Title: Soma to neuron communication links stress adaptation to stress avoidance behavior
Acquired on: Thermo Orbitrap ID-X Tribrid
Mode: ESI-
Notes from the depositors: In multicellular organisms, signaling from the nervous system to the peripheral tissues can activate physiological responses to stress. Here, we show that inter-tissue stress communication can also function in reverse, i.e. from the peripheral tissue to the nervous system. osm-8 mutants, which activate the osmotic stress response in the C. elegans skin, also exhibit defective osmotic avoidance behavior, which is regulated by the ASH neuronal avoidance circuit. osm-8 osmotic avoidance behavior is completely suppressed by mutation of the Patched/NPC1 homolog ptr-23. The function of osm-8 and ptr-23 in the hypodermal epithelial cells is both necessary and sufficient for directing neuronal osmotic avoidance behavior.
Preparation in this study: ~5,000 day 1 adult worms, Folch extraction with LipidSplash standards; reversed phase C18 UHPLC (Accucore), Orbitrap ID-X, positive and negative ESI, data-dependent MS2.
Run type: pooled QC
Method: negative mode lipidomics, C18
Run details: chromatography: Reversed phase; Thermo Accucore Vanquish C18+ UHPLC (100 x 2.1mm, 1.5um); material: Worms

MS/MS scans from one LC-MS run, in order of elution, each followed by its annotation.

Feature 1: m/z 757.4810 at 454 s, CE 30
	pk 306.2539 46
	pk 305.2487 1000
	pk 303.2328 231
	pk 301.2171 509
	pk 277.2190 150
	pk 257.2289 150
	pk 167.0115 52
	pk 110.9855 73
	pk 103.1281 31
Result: C44H70O8P-; most likely C44H71O8P as [M-H]-. No structure assigned.
Peak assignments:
- 110.9855 = CH4O4P-
- 167.0115 = C4H8O5P-
- 301.2171 = C20H29O2-
- 303.2328 = C20H31O2-
- 305.2487 = C20H33O2-
Structure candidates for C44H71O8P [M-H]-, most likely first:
- CCC=CCC=CCC=CCC=CCC=CCCCC(=O)OC(COC(=O)CCCC=CCC=CCC=CCCCCCCCC)COP(=O)(O)OC (in silico): 0.14
- not listed: 0.86

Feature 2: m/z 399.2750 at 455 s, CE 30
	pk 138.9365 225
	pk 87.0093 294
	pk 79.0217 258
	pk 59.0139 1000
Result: Composition C22H39O6-; not identified further.
Peak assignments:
- 59.0139 = C2H3O2-
- 87.0093 = C3H3O3-

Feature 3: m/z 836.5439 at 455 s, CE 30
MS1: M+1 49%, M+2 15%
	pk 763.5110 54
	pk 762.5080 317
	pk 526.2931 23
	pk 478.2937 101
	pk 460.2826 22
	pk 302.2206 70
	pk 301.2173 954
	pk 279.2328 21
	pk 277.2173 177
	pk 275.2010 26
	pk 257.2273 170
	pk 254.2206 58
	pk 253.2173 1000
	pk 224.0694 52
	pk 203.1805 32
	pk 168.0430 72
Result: phosphatidylcholine; PC 16:1_20:5; C44H76NO8P; [M+CH3COO]-.
Peak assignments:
- 168.0430 = C4H11NO4P-
- 224.0694 = C7H15NO5P-
- 253.2173 = C16H29O2-
- 257.2273 = C19H29-
- 277.2173 = C18H29O2-
- 301.2173 = C20H29O2-
- 478.2937 = C23H45NO7P-
- 762.5080 = C43H73NO8P- (loss of C3H6O2)
